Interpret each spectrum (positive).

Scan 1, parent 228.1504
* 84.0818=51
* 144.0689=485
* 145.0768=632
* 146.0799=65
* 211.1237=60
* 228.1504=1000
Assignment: Ion C14H18N3+, likely [M+H]+ of C14H17N3; structure open. Class: Quinolines and derivatives. Observed at 9.6 min.
Peak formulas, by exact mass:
  228.1504 C14H18N3+ precursor
  211.1237 C14H15N2+ (NH3 lost)
  145.0768 C9H9N2+ (C5H9N lost)
  144.0689 C9H8N2+•
  84.0818 C5H10N+

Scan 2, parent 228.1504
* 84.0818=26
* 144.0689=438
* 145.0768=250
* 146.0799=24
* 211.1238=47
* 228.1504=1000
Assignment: Ion C14H18N3+, likely [M+H]+ of C14H17N3; structure open. Class: Quinolines and derivatives. Observed at 9.2 min.
Peak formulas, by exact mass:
  228.1504 C14H18N3+ precursor
  211.1238 C14H15N2+ (NH3 lost)
  145.0768 C9H9N2+ (C5H9N lost)
  144.0689 C9H8N2+•
  84.0818 C5H10N+

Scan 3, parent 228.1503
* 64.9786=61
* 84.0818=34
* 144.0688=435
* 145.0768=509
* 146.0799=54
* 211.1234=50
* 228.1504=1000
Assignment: Ion C14H18N3+, likely [M+H]+ of C14H17N3; structure open. Class: Quinolines and derivatives. Observed at 9.7 min.
Peak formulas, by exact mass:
  228.1504 C14H18N3+ precursor
  211.1234 C14H15N2+ (NH3 lost)
  145.0768 C9H9N2+ (C5H9N lost)
  144.0688 C9H8N2+•
  84.0818 C5H10N+

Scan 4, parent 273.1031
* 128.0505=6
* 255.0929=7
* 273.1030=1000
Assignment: Ion C18H13N2O+, likely [M+H]+ of C18H12N2O; structure open. Observed at 9.3 min.
Peak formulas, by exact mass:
  273.1030 C18H13N2O+ precursor
  255.0929 C18H11N2+ (H2O lost)
  128.0505 C9H6N+
Candidates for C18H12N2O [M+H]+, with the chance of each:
  0.14 C#Cc1ccccc1NC(=O)c1ccc2ccccc2n1 (in silico)
  0.86 something else

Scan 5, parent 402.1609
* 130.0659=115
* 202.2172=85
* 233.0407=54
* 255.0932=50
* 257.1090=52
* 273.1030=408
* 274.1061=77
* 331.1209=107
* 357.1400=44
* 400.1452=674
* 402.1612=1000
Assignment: C17H18F2N9O+ fits the precursor and fragments; [M+H]+ of C17H17F2N9O. Structure not assigned. Observed at 9.9 min.
Peak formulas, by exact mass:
  402.1612 C17H18F2N9O+ precursor
  357.1400 C16H15F2N8+ (CH3NO lost)
  255.0932 C8H9F2N8+
  130.0659 C9H8N+

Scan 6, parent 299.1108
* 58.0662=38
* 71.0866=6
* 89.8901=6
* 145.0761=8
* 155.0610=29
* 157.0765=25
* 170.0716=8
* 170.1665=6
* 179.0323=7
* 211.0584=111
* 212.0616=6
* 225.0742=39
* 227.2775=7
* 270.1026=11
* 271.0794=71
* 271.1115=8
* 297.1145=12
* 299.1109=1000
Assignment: C12H20O7, seen as [M+Na]+; assigned to Triethyl citrate, CCOC(=O)CC(O)(CC(=O)OCC)C(=O)OCC. Class: Carboxylic acids and derivatives. Observed at 10.2 min.
Peak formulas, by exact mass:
  299.1109 C12H20NaO7+ precursor
  271.0794 C10H16NaO7+ (C2H4 lost)
  225.0742 C9H14NaO5+ (C3H6O2 lost)
  211.0584 C8H12NaO5+ (C4H8O2 lost)
  179.0323 C7H8NaO4+
  71.0866 C5H11+
Candidates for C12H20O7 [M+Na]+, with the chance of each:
  0.91 Triethyl citrate, CCOC(=O)CC(O)(CC(=O)OCC)C(=O)OCC
  0.09 something else

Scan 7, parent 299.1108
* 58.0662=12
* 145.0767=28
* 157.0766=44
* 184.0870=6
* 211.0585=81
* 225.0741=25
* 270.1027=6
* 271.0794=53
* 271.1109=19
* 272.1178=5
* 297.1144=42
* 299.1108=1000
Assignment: C12H20O7, seen as [M+Na]+; assigned to Triethyl citrate, CCOC(=O)CC(O)(CC(=O)OCC)C(=O)OCC. Class: Carboxylic acids and derivatives. Observed at 9.3 min.
Peak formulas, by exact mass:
  299.1108 C12H20NaO7+ precursor
  271.0794 C10H16NaO7+ (C2H4 lost)
  225.0741 C9H14NaO5+ (C3H6O2 lost)
  211.0585 C8H12NaO5+ (C4H8O2 lost)
Candidates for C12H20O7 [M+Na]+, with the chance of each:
  0.93 Triethyl citrate, CCOC(=O)CC(O)(CC(=O)OCC)C(=O)OCC
  0.07 something else

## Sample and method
Organism: Homo sapiens
Instrument: Q Exactive
Material: cultured cells
Project: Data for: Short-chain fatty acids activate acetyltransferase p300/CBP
